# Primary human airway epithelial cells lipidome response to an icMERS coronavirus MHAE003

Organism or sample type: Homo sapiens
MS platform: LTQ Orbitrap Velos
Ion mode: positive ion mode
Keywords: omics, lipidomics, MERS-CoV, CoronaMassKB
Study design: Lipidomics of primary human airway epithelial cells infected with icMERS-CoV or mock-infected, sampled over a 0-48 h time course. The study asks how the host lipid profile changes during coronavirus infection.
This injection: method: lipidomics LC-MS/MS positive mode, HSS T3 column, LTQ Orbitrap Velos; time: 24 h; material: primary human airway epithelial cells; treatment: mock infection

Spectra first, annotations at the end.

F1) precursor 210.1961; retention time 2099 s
> 96.081 (4.57) "C6H10N+"
> 98.096 (15.33) "C6H12N+"
> 113.107 (10.11) "C6H13N2+ (C6H11N lost)"
> 138.128 (38.65) "C9H16N+ (C3H8N2 lost)"
> 148.112 (3.99)
> 149.120 (3.12)
> 150.091 (4.07)
> 153.138 (100.00) "C9H17N2+ (C3H7N lost)"
> 164.107 (3.00)
> 192.138 (3.20)
> 193.170 (8.91) "C12H21N2+ (NH3 lost)"
> 210.196 (21.01) "precursor"
F2) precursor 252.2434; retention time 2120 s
> 98.097 (4.26) "C6H12N+"
> 138.128 (9.19) "C9H16N+"
> 140.143 (100.00) "C9H18N+"
> 153.139 (47.73) "C9H17N2+ (C6H13N lost)"
> 155.154 (6.02) "C9H19N2+ (C6H11N lost)"
> 180.174 (14.39) "C12H22N+ (C3H8N2 lost)"
> 195.185 (18.55) "C12H23N2+ (C3H7N lost)"
> 252.244 (22.40) "precursor"
F3) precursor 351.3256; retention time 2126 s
> 95.086 (64.26) "C7H11+"
> 97.101 (40.72) "C7H13+"
> 109.101 (83.64) "C8H13+"
> 111.117 (35.52) "C8H15+"
> 113.060 (33.50) "C6H9O2+"
> 121.101 (12.32) "C9H13+"
> 123.081 (12.37) "C8H11O+"
> 123.117 (84.96) "C9H15+"
> 137.096 (18.03) "C9H13O+"
> 137.132 (100.00) "C10H17+"
> 141.091 (32.79) "C8H13O2+"
> 149.132 (12.05) "C11H17+"
> 151.112 (13.31) "C10H15O+"
> 151.148 (41.26) "C11H19+"
> 155.107 (15.94) "C9H15O2+"
> 163.148 (13.31) "C12H19+"
> 165.127 (26.83) "C11H17O+"
> 165.164 (31.27) "C12H21+"
> 179.143 (21.28) "C12H19O+"
> 179.179 (32.98) "C13H23+"
> 183.138 (66.06) "C11H19O2+"
> 193.158 (15.56) "C13H21O+"
> 197.153 (18.29) "C12H21O2+"
> 207.174 (23.85) "C14H23O+"
> 221.190 (21.15) "C15H25O+"
> 221.226 (12.84) "C16H29+"
> 225.185 (14.71) "C14H25O2+"
> 231.211 (14.07)
> 235.205 (14.03) "C16H27O+"
> 249.221 (22.16) "C17H29O+"
> 263.237 (12.22) "C18H31O+ (C5H12O lost)"
> 267.231 (11.88) "C17H31O2+ (C6H12 lost)"
> 305.320 (12.07) "C22H41+ (CH2O2 lost)"
> 315.304 (20.01) "C23H39+ (2 H2O lost)"
> 333.315 (62.45) "C23H41O+ (H2O lost)"
> 351.324 (59.08) "precursor"
F4) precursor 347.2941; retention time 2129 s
> 95.049 (2.68)
> 95.086 (14.90) "C7H11+"
> 97.101 (22.12) "C7H13+"
> 107.049 (17.76) "C7H7O+"
> 107.086 (3.23)
> 109.101 (17.00) "C8H13+"
> 111.117 (13.02) "C8H15+"
> 121.065 (13.29) "C8H9O+"
> 121.101 (4.70) "C9H13+"
> 123.044 (5.65) "C7H7O2+"
> 123.080 (7.22) "C8H11O+"
> 123.117 (24.25) "C9H15+"
> 133.065 (18.34) "C9H9O+"
> 135.080 (100.00) "C9H11O+"
> 135.116 (3.15)
> 137.096 (5.54) "C9H13O+"
> 137.132 (7.01) "C10H17+"
> 147.080 (17.02) "C10H11O+"
> 149.096 (85.58) "C10H13O+"
> 151.075 (58.85) "C9H11O2+"
> 151.148 (3.10)
> 161.096 (23.69) "C11H13O+"
> 163.112 (13.70) "C11H15O+"
> 165.091 (17.01) "C10H13O2+"
> 175.112 (50.36) "C12H15O+"
> 177.127 (6.36) "C12H17O+"
> 179.106 (28.08) "C11H15O2+"
> 189.127 (14.56) "C13H17O+"
> 193.122 (3.38)
> 203.143 (40.79) "C14H19O+"
> 217.158 (6.18) "C15H21O+"
> 231.174 (4.29) "C16H23O+"
> 235.166 (5.06)
> 245.190 (3.33)
> 291.079 (2.77)
> 347.294 (68.94) "precursor"
F5) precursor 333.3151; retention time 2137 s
> 95.086 (18.51) "C7H11+"
> 97.101 (18.40) "C7H13+"
> 107.086 (6.76) "C8H11+"
> 109.101 (22.42) "C8H13+"
> 111.081 (4.34) "C7H11O+"
> 111.117 (24.01) "C8H15+"
> 119.086 (4.65) "C9H11+"
> 121.101 (11.21) "C9H13+"
> 123.081 (10.32) "C8H11O+"
> 123.117 (19.38) "C9H15+"
> 135.117 (7.28) "C10H15+"
> 137.096 (9.32) "C9H13O+"
> 137.132 (14.77) "C10H17+"
> 147.117 (5.66) "C11H15+"
> 149.132 (8.17) "C11H17+"
> 151.112 (6.61) "C10H15O+"
> 151.148 (9.64) "C11H19+"
> 161.132 (5.76) "C12H17+"
> 163.148 (6.32) "C12H19+"
> 165.127 (7.75) "C11H17O+"
> 165.164 (5.22) "C12H21+"
> 179.143 (10.99) "C12H19O+"
> 189.164 (5.83) "C14H21+"
> 191.179 (4.23) "C14H23+"
> 193.159 (6.16) "C13H21O+"
> 203.179 (4.25) "C15H23+"
> 205.195 (5.52) "C15H25+"
> 207.174 (12.10) "C14H23O+"
> 221.190 (8.59) "C15H25O+"
> 231.211 (6.88) "C17H27+"
> 235.206 (6.87) "C16H27O+ (C7H14 lost)"
> 249.221 (12.66) "C17H29O+ (C6H12 lost)"
> 263.237 (6.37) "C18H31O+ (C5H10 lost)"
> 277.252 (4.72) "C19H33O+ (C4H8 lost)"
> 315.305 (13.28) "C23H39+ (H2O lost)"
> 333.316 (100.00) "precursor"
F6) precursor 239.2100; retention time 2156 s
> 98.096 (10.05) "C6H12N+"
> 116.968 (2.28)
> 124.112 (12.77) "C8H14N+"
> 125.096 (11.48) "C8H13O+"
> 126.128 (6.40) "C8H16N+"
> 127.131 (4.18)
> 138.128 (9.76) "C9H16N+"
> 139.112 (13.77) "C9H15O+"
> 139.123 (4.06) "C8H15N2+"
> 140.126 (2.77)
> 140.143 (1.22)
> 156.138 (1.91)
> 164.143 (11.55) "C11H18N+ (C3H9NO lost)"
> 165.127 (3.36) "C11H17O+ (C3H10N2 lost)"
> 178.159 (4.91) "C12H20N+ (C2H7NO lost)"
> 179.144 (2.01)
> 182.154 (60.50) "C11H20NO+ (C3H7N lost)"
> 196.169 (19.12) "C12H22NO+ (C2H5N lost)"
> 221.201 (10.08) "C14H25N2+ (H2O lost)"
> 222.185 (22.84) "C14H24NO+ (NH3 lost)"
> 239.211 (100.00) "precursor"
F7) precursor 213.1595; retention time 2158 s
> 95.086 (2.99)
> 96.081 (10.27) "C6H10N+"
> 98.096 (73.10) "C6H12N+"
> 99.080 (2.16)
> 100.112 (3.04)
> 112.112 (47.61) "C7H14N+"
> 113.107 (3.12)
> 114.091 (4.25) "C6H12NO+ (C5H9NO lost)"
> 138.128 (21.68) "C9H16N+ (C2H5NO2 lost)"
> 153.139 (100.00) "C9H17N2+ (C2H4O2 lost)"
> 154.123 (2.36)
> 156.138 (2.79)
> 196.169 (2.37)
> 213.159 (39.21) "precursor"
F8) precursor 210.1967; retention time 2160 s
> 96.081 (4.07) "C6H10N+"
> 98.096 (16.22) "C6H12N+"
> 113.107 (11.69) "C6H13N2+ (C6H11N lost)"
> 138.128 (44.56) "C9H16N+ (C3H8N2 lost)"
> 148.112 (3.09)
> 150.091 (3.31)
> 153.139 (100.00) "C9H17N2+ (C3H7N lost)"
> 192.138 (2.15)
> 193.169 (8.98) "C12H21N2+ (NH3 lost)"
> 210.196 (21.08) "precursor"
F9) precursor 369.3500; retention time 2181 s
> 95.086 (5.92) "C7H11+"
> 97.101 (3.51) "C7H13+"
> 107.085 (1.53) "C8H11+"
> 109.101 (7.89) "C8H13+"
> 111.117 (2.63) "C8H15+"
> 121.101 (3.23) "C9H13+"
> 123.117 (4.38) "C9H15+"
> 133.101 (2.09) "C10H13+"
> 135.117 (9.76) "C10H15+"
> 137.132 (2.18) "C10H17+"
> 147.117 (12.78) "C11H15+"
> 149.132 (5.93) "C11H17+"
> 161.132 (12.33) "C12H17+"
> 163.148 (2.57) "C12H19+"
> 165.163 (1.66) "C12H21+"
> 175.148 (5.39) "C13H19+"
> 189.163 (4.59) "C14H21+"
> 201.163 (1.85) "C15H21+"
> 203.179 (4.06) "C15H23+"
> 205.195 (2.19) "C15H25+"
> 215.179 (5.37) "C16H23+"
> 217.195 (2.18) "C16H25+"
> 219.210 (2.18) "C16H27+"
> 229.195 (2.66) "C17H25+"
> 233.226 (4.01) "C17H29+"
> 243.211 (6.08) "C18H27+"
> 247.242 (2.36) "C18H31+"
> 257.226 (4.59) "C19H29+"
> 259.242 (5.41) "C19H31+"
> 273.257 (3.41) "C20H33+ (C7H12 lost)"
> 287.273 (3.53) "C21H35+ (C6H10 lost)"
> 324.326 (1.67)
> 326.341 (11.41)
> 327.078 (1.85)
> 327.345 (5.97)
> 369.352 (100.00) "precursor"
F10) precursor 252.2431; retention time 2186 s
> 98.096 (5.50) "C6H12N+"
> 113.107 (2.67)
> 138.128 (8.56) "C9H16N+"
> 140.143 (100.00) "C9H18N+"
> 153.138 (49.46) "C9H17N2+ (C6H13N lost)"
> 155.154 (5.40) "C9H19N2+ (C6H11N lost)"
> 180.174 (13.92) "C12H22N+ (C3H8N2 lost)"
> 195.185 (19.12) "C12H23N2+ (C3H7N lost)"
> 252.244 (23.67) "precursor"
F11) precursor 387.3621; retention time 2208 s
> 95.086 (10.16) "C7H11+"
> 97.065 (3.22) "C6H9O+"
> 97.101 (3.58) "C7H13+"
> 107.085 (5.26) "C8H11+"
> 109.101 (9.75) "C8H13+"
> 111.117 (3.67) "C8H15+"
> 121.101 (5.75) "C9H13+"
> 123.117 (7.65) "C9H15+"
> 135.117 (6.00) "C10H15+"
> 137.132 (4.02) "C10H17+"
> 147.117 (4.42) "C11H15+"
> 149.132 (7.33) "C11H17+"
> 161.132 (5.01) "C12H17+"
> 163.148 (4.64) "C12H19+"
> 165.127 (2.52) "C11H17O+"
> 175.148 (5.49) "C13H19+"
> 177.163 (2.68) "C13H21+"
> 179.143 (4.11) "C12H19O+"
> 189.164 (3.49) "C14H21+"
> 193.158 (4.20) "C13H21O+"
> 193.195 (2.71) "C14H25+"
> 205.195 (4.19) "C15H25+"
> 207.211 (2.81) "C15H27+"
> 219.174 (2.56) "C15H23O+"
> 219.211 (6.37) "C16H27+"
> 221.190 (2.51) "C15H25O+"
> 233.190 (4.38) "C16H25O+"
> 233.226 (6.75) "C17H29+"
> 259.242 (5.55) "C19H31+"
> 261.221 (2.91) "C18H29O+"
> 273.258 (4.29) "C20H33+"
> 275.237 (7.42) "C19H31O+"
> 287.273 (11.18) "C21H35+"
> 301.289 (4.47) "C22H37+ (C5H10O lost)"
> 369.351 (7.56) "C27H45+ (H2O lost)"
> 387.362 (100.00) "precursor"
F12) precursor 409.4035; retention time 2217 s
> 93.070 (4.75) "C7H9+"
> 95.086 (61.52) "C7H11+"
> 97.065 (5.90) "C6H9O+"
> 97.101 (59.62) "C7H13+"
> 99.080 (8.45) "C6H11O+"
> 107.085 (13.51) "C8H11+"
> 109.101 (100.00) "C8H13+"
> 111.080 (4.68) "C7H11O+"
> 111.117 (48.10) "C8H15+"
> 113.095 (4.12) "C7H13O+"
> 114.091 (8.26)
> 119.086 (4.71) "C9H11+"
> 121.101 (14.76) "C9H13+"
> 123.081 (4.57) "C8H11O+"
> 123.117 (85.11) "C9H15+"
> 125.096 (9.57) "C8H13O+"
> 125.132 (18.24) "C9H17+"
> 127.112 (7.26) "C8H15O+"
> 135.080 (4.56)
> 135.117 (13.43) "C10H15+"
> 137.132 (42.38) "C10H17+"
> 141.128 (7.37) "C9H17O+"
> 143.081 (31.35)
> 149.132 (13.22) "C11H17+"
> 151.148 (31.25) "C11H19+"
> 154.123 (7.43)
> 155.143 (3.91)
> 163.111 (6.41)
> 163.148 (7.73) "C12H19+"
> 165.164 (18.74) "C12H21+"
> 177.163 (6.87) "C13H21+"
> 179.179 (7.38) "C13H23+"
> 183.173 (4.26)
> 191.178 (5.90)
> 193.195 (5.41) "C14H25+"
> 207.209 (4.93)
F13) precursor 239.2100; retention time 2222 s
> 98.096 (11.60) "C6H12N+"
> 116.968 (2.19)
> 121.101 (1.65)
> 124.112 (13.61) "C8H14N+"
> 125.096 (13.27) "C8H13O+"
> 126.128 (7.01) "C8H16N+"
> 127.131 (4.86)
> 138.128 (9.60) "C9H16N+"
> 139.112 (15.19) "C9H15O+"
> 139.123 (3.54) "C8H15N2+"
> 140.126 (2.59)
> 156.138 (2.15)
> 164.143 (13.56) "C11H18N+ (C3H9NO lost)"
> 165.127 (3.66) "C11H17O+ (C3H10N2 lost)"
> 178.159 (5.24) "C12H20N+ (C2H7NO lost)"
> 179.143 (2.09)
> 182.154 (67.29) "C11H20NO+ (C3H7N lost)"
> 196.169 (20.86) "C12H22NO+ (C2H5N lost)"
> 221.201 (11.83) "C14H25N2+ (H2O lost)"
> 222.185 (24.19) "C14H24NO+ (NH3 lost)"
> 239.212 (100.00) "precursor"
F14) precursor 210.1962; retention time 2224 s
> 96.081 (3.29)
> 98.096 (17.97) "C6H12N+"
> 113.107 (11.11) "C6H13N2+ (C6H11N lost)"
> 138.128 (44.95) "C9H16N+ (C3H8N2 lost)"
> 148.112 (2.52)
> 149.120 (3.05)
> 150.091 (2.08)
> 153.138 (100.00) "C9H17N2+ (C3H7N lost)"
> 164.107 (3.65)
> 192.138 (2.14)
> 193.169 (9.62) "C12H21N2+ (NH3 lost)"
> 210.196 (22.28) "precursor"
F15) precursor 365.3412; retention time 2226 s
> 95.086 (52.88) "C7H11+"
> 97.101 (33.15) "C7H13+"
> 109.065 (16.66) "C7H9O+"
> 109.101 (90.55) "C8H13+"
> 111.080 (17.13) "C7H11O+"
> 111.117 (29.29) "C8H15+"
> 113.060 (100.00) "C6H9O2+"
> 121.101 (15.94) "C9H13+"
> 123.080 (33.45) "C8H11O+"
> 123.117 (86.67) "C9H15+"
> 125.096 (13.17) "C8H13O+"
> 125.132 (13.20) "C9H17+"
> 127.075 (27.28) "C7H11O2+"
> 135.117 (13.97) "C10H15+"
> 137.096 (40.64) "C9H13O+"
> 137.132 (68.95) "C10H17+"
> 141.091 (25.94) "C8H13O2+"
> 149.133 (12.43) "C11H17+"
> 151.112 (25.53) "C10H15O+"
> 151.148 (57.95) "C11H19+"
> 155.107 (31.03) "C9H15O2+"
> 165.127 (19.44) "C11H17O+"
> 165.164 (29.86) "C12H21+"
> 169.122 (18.72) "C10H17O2+"
> 179.143 (21.26) "C12H19O+"
> 179.179 (17.37) "C13H23+"
> 183.138 (13.80) "C11H19O2+"
> 193.159 (15.13) "C13H21O+"
> 193.195 (17.71) "C14H25+"
> 197.153 (18.82) "C12H21O2+"
> 207.174 (13.37) "C14H23O+"
> 221.190 (15.56) "C15H25O+"
> 294.279 (37.99)
> 295.283 (15.05)
> 319.338 (25.11) "C23H43+ (CH2O2 lost)"
> 347.330 (32.01) "C24H43O+ (H2O lost)"
F16) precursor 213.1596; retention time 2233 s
> 95.086 (2.18)
> 96.081 (5.95) "C6H10N+"
> 98.097 (49.46) "C6H12N+"
> 112.112 (43.26) "C7H14N+"
> 113.107 (2.98)
> 114.091 (3.27)
> 138.128 (21.73) "C9H16N+ (C2H5NO2 lost)"
> 153.139 (100.00) "C9H17N2+ (C2H4O2 lost)"
> 196.170 (2.41)
> 213.159 (71.97) "precursor"
F17) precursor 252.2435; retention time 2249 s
> 98.097 (5.79) "C6H12N+"
> 113.107 (2.17)
> 138.128 (9.09) "C9H16N+"
> 140.143 (100.00) "C9H18N+"
> 153.139 (49.29) "C9H17N2+ (C6H13N lost)"
> 155.154 (5.69) "C9H19N2+ (C6H11N lost)"
> 180.174 (13.24) "C12H22N+ (C3H8N2 lost)"
> 195.185 (18.75) "C12H23N2+ (C3H7N lost)"
> 252.244 (23.65) "precursor"
F18) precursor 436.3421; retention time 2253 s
> 93.071 (17.12)
> 95.085 (73.22) "C7H11+"
> 97.064 (24.34) "C6H9O+"
> 97.101 (42.90) "C7H13+"
> 98.097 (17.15) "C6H12N+"
> 98.984 (44.57)
> 109.101 (100.00) "C8H13+"
> 110.105 (24.51)
> 111.082 (19.86)
> 111.117 (28.02) "C8H15+"
> 113.061 (29.32) "C6H9O2+"
> 121.103 (30.90)
> 123.117 (79.26) "C9H15+"
> 124.120 (31.72)
> 125.097 (19.17) "C8H13O+"
> 135.118 (29.26) "C10H15+"
> 137.133 (27.05) "C10H17+"
> 138.092 (26.99) "C8H12NO+"
> 140.107 (54.28) "C8H14NO+"
> 151.148 (20.21) "C11H19+"
> 152.069 (16.79)
> 165.164 (20.00) "C12H21+"
> 268.301 (17.14) "C18H38N+"
> 296.295 (83.28) "C19H38NO+"
> 338.312 (18.03)
> 363.334 (19.71)
> 365.205 (21.75)
> 366.205 (55.47)
> 379.277 (29.64)
> 380.280 (58.51) "C22H38NO4+ (C4H8 lost)"
> 394.393 (24.29)
> 398.309 (89.39)
> 408.421 (52.14)
> 418.369 (40.14)
> 418.410 (31.27)
> 419.412 (21.12)

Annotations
F1 (210.1961): C12H24N3+; most likely C12H23N3 as [M+H]+. No structure assigned. (p = 0.85)
F2 (252.2434): C15H30N3+; most likely C15H29N3 as [M+H]+. No structure assigned. (p = 0.98)
F3 (351.3256): Ion formula C23H43O2+; adduct and structure open.
F4 (347.2941): Ion formula C23H39O2+; adduct and structure open.
F5 (333.3151): Ion formula C23H41O+; adduct and structure open. (p = 0.99)
F6 (239.2100): Ion formula C14H27N2O+; adduct and structure open. (p = 0.95)
F7 (213.1595): C11H21N2O2+; most likely C11H20N2O2 as [M+H]+. No structure assigned.
F8 (210.1967): C12H24N3+; most likely C12H23N3 as [M+H]+. No structure assigned. (p = 0.85)
F9 (369.3500): Ion formula C27H45+; adduct and structure open. (p = 1.00)
F10 (252.2431): C15H30N3+; most likely C15H29N3 as [M+H]+. No structure assigned. (p = 0.98)
F11 (387.3621): Ion formula C27H47O+; adduct and structure open. Likely class: Steroids and steroid derivatives.
F12 (409.4035): C27H53O2+; most likely C27H52O2 as [M+H]+. No structure assigned.
F13 (239.2100): Ion formula C14H27N2O+; adduct and structure open.
F14 (210.1962): C12H24N3+; most likely C12H23N3 as [M+H]+. No structure assigned.
F15 (365.3412): Ion formula C24H45O2+; adduct and structure open.
F16 (213.1596): C11H21N2O2+; most likely C11H20N2O2 as [M+H]+. No structure assigned. (p = 0.90)
F17 (252.2435): C15H30N3+; most likely C15H29N3 as [M+H]+. No structure assigned. (p = 0.98)
F18 (436.3421): Ion formula C26H46NO4+; adduct and structure open. (p = 0.91)
